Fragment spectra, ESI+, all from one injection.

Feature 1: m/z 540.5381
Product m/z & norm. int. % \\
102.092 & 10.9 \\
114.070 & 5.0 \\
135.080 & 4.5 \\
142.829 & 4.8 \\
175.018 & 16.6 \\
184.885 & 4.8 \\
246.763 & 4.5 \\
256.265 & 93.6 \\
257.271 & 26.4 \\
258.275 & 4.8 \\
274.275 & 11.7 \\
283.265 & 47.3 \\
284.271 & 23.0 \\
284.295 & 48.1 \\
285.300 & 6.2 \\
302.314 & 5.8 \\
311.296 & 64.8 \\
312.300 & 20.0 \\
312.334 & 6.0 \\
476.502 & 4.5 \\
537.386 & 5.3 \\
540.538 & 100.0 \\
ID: The ion is C34H70NO3+. tR 556 s.
Peak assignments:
540.538 C34H70NO3+ precursor
311.296 C20H39O2+
284.295 C18H38NO+
283.265 C18H35O2+
274.275 C16H36NO2+
256.265 C16H34NO+
135.080 C9H11O+
102.092 C5H12NO+

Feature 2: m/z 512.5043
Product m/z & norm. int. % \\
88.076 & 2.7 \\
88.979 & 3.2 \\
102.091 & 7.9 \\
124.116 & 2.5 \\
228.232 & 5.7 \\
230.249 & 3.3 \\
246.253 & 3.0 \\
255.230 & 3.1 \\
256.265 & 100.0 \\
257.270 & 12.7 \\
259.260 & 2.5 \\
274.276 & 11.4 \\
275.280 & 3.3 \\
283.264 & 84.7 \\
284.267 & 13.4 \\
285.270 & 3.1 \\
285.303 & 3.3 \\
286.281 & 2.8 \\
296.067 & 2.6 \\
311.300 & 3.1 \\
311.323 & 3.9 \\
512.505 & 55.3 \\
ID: The ion is C32H66NO3+. tR 528 s.
Peak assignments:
512.505 C32H66NO3+ precursor
283.264 C18H35O2+
274.276 C16H36NO2+
256.265 C16H34NO+
228.232 C14H30NO+
102.091 C5H12NO+

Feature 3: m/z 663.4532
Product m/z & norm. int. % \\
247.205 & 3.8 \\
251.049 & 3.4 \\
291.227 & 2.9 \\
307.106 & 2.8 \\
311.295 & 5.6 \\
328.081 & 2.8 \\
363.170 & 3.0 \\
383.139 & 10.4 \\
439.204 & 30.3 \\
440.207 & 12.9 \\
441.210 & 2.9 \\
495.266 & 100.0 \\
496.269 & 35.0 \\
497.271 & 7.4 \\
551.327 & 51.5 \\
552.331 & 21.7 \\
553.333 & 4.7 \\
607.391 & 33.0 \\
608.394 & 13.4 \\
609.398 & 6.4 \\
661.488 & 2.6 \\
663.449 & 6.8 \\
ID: Tris(2,4-di-tert-butylphenyl)phosphate, C42H63O4P, [M+H]+, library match (level 2). SMILES CC(C)(C)c1ccc(OP(=O)(Oc2ccc(C(C)(C)C)cc2C(C)(C)C)Oc2ccc(C(C)(C)C)cc2C(C)(C)C)c(C(C)(C)C)c1. tR 657 s.
Peak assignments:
663.449 C42H64O4P+ precursor
607.391 C38H56O4P+
551.327 C34H48O4P+
495.266 C30H40O4P+
439.204 C26H32O4P+
383.139 C22H24O4P+

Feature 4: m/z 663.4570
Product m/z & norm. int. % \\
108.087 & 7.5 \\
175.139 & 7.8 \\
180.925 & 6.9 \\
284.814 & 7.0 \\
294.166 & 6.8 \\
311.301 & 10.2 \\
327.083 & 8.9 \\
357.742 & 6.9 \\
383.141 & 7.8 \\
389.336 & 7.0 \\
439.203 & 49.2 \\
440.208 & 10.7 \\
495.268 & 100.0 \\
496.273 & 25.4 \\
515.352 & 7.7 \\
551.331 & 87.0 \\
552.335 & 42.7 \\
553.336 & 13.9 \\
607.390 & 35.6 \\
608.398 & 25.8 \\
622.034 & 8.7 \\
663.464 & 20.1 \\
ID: Tentative: Tris(2,4-di-tert-butylphenyl)phosphate (C42H63O4P, [M+H]+), CC(C)(C)c1ccc(OP(=O)(Oc2ccc(C(C)(C)C)cc2C(C)(C)C)Oc2ccc(C(C)(C)C)cc2C(C)(C)C)c(C(C)(C)C)c1, or a close isomer. Compound class: Organic phosphoric acids and derivatives. tR 555 s.
Peak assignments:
607.390 C38H56O4P+
551.331 C34H48O4P+
495.268 C30H40O4P+
439.203 C26H32O4P+
383.141 C22H24O4P+

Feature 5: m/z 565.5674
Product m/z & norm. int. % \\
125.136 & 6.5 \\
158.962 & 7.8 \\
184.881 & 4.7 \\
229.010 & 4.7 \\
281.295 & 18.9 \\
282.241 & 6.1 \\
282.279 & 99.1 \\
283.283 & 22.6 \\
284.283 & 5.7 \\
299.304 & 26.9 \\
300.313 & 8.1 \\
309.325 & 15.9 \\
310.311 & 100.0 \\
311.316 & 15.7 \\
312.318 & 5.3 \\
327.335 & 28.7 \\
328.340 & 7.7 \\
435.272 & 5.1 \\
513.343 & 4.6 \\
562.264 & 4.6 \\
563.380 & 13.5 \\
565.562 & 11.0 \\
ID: Likely formula C36H72N2O2 ([M+H]+, ion C36H73N2O2+). tR 740 s.
Chance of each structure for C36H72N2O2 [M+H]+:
N-[2-(hexadecanoylamino)ethyl]octadecanamide, CCCCCCCCCCCCCCCCCC(=O)NCCNC(=O)CCCCCCCCCCCCCCC, p=61%
none of these, p=39%
Peak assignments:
565.562 C36H73N2O2+ precursor
327.335 C20H43N2O+
310.311 C20H40NO+
309.325 C20H41N2+
299.304 C18H39N2O+
282.279 C18H36NO+
282.241 C17H32NO2+
281.295 C18H37N2+

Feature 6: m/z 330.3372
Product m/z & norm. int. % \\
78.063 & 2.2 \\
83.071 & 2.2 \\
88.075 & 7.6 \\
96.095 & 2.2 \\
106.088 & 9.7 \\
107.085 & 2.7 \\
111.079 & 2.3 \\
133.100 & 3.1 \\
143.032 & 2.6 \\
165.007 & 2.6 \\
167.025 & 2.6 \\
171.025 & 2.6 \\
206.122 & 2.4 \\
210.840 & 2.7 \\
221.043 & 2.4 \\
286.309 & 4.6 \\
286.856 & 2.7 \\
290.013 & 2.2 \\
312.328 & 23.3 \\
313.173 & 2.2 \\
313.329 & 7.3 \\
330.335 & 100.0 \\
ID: The ion is C20H44NO2+. tR 387 s.
Chance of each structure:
eicosanoate, CCCCCCCCCCCCCCCCCCCC(=O)O as [M+NH4]+, p=10%
18-(2-hydroxyethylamino)octadecan-7-ol, CCCCCCC(O)CCCCCCCCCCCNCCO as [M+H]+, p=6%
none of these, p=84%
Peak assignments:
330.335 C20H44NO2+ precursor
312.328 C20H42NO+
286.309 C18H40NO+
107.085 C8H11+
106.088 C4H12NO2+
88.075 C4H10NO+

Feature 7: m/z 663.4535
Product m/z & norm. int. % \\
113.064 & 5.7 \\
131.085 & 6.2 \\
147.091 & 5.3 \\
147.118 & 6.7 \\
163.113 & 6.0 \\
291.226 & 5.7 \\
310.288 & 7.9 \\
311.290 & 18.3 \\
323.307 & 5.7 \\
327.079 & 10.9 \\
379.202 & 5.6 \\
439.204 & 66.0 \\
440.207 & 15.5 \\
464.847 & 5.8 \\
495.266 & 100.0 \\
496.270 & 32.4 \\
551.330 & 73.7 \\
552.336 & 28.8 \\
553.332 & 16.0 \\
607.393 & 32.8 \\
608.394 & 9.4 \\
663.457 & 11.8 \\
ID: Level 3: C42H63O4P | [M+H]+ | Tris(2,4-di-tert-butylphenyl)phosphate or isomer | CC(C)(C)c1ccc(OP(=O)(Oc2ccc(C(C)(C)C)cc2C(C)(C)C)Oc2ccc(C(C)(C)C)cc2C(C)(C)C)c(C(C)(C)C)c1. (Organic acids and derivatives > Organic phosphoric acids and derivatives). tR 658 s.
Peak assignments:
663.457 C42H64O4P+ precursor
607.393 C38H56O4P+
551.330 C34H48O4P+
495.266 C30H40O4P+
439.204 C26H32O4P+

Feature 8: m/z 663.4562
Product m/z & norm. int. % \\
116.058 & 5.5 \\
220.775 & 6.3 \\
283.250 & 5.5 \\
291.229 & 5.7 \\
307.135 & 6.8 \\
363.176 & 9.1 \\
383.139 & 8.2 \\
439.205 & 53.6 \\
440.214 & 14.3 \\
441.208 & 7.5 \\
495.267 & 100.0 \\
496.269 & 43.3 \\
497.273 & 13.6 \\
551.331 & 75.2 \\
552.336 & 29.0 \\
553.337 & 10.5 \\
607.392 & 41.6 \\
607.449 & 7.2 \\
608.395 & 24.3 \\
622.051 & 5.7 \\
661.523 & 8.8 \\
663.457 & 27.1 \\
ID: [M+H]+ of C42H63O4P. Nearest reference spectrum Tris(2,4-di-tert-butylphenyl)phosphate, CC(C)(C)c1ccc(OP(=O)(Oc2ccc(C(C)(C)C)cc2C(C)(C)C)Oc2ccc(C(C)(C)C)cc2C(C)(C)C)c(C(C)(C)C)c1; the fit is partial, so an isomer is as likely. Compound class: Organic acids and derivatives / Organic phosphoric acids and derivatives. tR 557 s.
Peak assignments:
663.457 C42H64O4P+ precursor
607.392 C38H56O4P+
551.331 C34H48O4P+
495.267 C30H40O4P+
439.205 C26H32O4P+
383.139 C22H24O4P+

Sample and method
MS platform: maXis
Run type: blank
Method: RPLC positive mode, maXis impact HD
Study: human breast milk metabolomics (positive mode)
